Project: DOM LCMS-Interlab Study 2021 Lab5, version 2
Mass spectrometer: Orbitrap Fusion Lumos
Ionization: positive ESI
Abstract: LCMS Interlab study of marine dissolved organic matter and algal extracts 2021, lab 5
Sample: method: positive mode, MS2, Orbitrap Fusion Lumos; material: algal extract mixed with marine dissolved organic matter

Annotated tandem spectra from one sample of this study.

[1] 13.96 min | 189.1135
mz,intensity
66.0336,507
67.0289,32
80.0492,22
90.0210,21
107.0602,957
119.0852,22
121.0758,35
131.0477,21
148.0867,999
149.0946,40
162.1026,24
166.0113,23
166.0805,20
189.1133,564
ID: The ion is C10H13N4+. Estimated probability 1.00.

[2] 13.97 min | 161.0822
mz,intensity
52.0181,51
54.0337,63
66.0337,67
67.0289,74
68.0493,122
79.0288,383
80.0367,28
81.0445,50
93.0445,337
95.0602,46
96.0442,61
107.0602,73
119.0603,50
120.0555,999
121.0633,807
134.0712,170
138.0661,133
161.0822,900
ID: The ion is C8H9N4+. Estimated probability 1.00.

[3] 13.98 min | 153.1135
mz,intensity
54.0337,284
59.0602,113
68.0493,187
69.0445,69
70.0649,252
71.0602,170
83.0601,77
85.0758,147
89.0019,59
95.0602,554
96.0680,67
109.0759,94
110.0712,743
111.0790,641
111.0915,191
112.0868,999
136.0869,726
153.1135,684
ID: The ion is C7H13N4+. Estimated probability 1.00.

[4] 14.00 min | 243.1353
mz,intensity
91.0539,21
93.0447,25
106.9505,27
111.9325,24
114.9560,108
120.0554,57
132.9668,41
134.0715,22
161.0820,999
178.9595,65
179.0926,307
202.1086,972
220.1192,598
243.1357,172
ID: The ion is C12H15N6+. Another ion of the same compound would help confirm this. Estimated probability 0.98.

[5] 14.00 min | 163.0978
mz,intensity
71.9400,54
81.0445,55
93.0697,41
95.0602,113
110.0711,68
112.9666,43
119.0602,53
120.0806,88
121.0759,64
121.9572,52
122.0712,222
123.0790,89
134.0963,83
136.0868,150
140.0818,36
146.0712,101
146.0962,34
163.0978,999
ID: The ion is C8H11N4+. Estimated probability 1.00.

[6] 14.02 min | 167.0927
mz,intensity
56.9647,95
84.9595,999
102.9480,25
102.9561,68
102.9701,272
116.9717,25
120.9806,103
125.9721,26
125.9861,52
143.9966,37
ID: Unknown.

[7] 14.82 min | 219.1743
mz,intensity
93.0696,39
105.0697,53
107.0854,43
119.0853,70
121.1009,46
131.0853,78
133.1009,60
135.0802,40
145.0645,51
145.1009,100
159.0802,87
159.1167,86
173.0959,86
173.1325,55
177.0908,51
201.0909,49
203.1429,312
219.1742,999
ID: The ion is C15H23O+. Estimated probability 1.00.

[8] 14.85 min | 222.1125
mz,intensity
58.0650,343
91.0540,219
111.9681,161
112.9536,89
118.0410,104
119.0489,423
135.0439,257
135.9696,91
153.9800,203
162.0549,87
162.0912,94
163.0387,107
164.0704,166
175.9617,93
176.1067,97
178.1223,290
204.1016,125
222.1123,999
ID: The ion is C12H16NO3+. Estimated probability 0.98.

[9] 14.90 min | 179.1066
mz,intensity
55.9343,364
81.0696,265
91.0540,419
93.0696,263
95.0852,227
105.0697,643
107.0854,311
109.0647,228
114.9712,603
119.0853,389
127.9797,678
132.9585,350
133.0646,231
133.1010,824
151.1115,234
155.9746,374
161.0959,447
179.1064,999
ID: The ion is C11H15O2+. Estimated probability 1.00.

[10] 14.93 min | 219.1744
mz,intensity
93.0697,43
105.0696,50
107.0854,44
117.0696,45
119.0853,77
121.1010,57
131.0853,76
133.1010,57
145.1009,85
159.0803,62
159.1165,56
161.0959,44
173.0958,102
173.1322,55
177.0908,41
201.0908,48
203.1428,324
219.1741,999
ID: The ion is C15H23O+. Estimated probability 1.00.

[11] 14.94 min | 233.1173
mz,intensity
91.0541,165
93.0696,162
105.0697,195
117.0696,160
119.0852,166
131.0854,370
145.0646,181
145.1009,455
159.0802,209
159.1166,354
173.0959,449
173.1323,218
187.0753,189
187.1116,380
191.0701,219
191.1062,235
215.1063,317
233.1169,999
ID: The ion is C14H17O3+. Estimated probability 1.00.

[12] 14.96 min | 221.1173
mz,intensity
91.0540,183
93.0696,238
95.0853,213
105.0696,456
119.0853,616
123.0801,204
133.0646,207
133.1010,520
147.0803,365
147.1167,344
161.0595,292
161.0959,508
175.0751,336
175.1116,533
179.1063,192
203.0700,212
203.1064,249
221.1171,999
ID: Likely formula C13H16O3 ([M+H]+, ion C13H17O3+). Estimated probability 0.76.

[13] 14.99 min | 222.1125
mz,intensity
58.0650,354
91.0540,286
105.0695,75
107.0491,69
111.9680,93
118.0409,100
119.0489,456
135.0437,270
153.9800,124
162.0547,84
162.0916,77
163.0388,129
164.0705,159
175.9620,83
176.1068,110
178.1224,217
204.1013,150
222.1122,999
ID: The ion is C12H16NO3+. Estimated probability 0.99.

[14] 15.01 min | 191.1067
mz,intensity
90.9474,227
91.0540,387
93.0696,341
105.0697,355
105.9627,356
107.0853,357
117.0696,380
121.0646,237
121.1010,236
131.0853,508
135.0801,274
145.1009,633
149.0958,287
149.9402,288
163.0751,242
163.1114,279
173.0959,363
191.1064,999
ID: The ion is C12H15O2+. Estimated probability 1.00.

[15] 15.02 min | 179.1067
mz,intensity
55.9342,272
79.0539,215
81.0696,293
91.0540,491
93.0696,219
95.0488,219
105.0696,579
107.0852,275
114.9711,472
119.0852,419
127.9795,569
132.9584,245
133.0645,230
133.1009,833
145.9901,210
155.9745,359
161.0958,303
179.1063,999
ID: The ion is C11H15O2+. Estimated probability 1.00.

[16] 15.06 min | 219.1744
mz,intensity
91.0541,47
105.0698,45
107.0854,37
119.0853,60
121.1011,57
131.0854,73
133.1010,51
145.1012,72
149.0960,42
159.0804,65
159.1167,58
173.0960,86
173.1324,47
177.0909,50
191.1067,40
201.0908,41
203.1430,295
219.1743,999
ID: The ion is C15H23O+. Estimated probability 1.00.

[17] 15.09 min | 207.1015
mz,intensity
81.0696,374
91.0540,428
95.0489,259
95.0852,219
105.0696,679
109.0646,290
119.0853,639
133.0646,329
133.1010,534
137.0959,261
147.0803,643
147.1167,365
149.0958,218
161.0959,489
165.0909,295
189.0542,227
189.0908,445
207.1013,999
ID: The ion is C12H15O3+. Estimated probability 1.00.

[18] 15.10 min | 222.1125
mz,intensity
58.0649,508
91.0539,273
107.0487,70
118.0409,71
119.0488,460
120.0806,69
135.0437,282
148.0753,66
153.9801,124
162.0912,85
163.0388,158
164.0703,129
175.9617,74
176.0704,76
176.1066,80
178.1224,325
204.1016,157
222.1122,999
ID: The ion is C12H16NO3+. Estimated probability 1.00.

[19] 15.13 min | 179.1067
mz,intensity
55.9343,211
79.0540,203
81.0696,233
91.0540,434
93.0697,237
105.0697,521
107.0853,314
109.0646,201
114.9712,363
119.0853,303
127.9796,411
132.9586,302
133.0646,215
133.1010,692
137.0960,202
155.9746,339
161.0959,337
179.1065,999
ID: The ion is C11H15O2+. Estimated probability 1.00.

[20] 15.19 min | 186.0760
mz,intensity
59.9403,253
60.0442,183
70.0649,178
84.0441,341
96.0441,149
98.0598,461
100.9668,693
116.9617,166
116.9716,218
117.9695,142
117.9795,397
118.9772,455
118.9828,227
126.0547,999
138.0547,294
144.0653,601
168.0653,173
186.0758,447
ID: The ion is C8H12NO4+. Estimated probability 1.00.
Candidates for C8H13NO5 [M+H-H2O]+, with the chance of each: CC(=O)NC1C2OCC(O2)C(O)C1O, p=0.12 | none of these, p=0.88
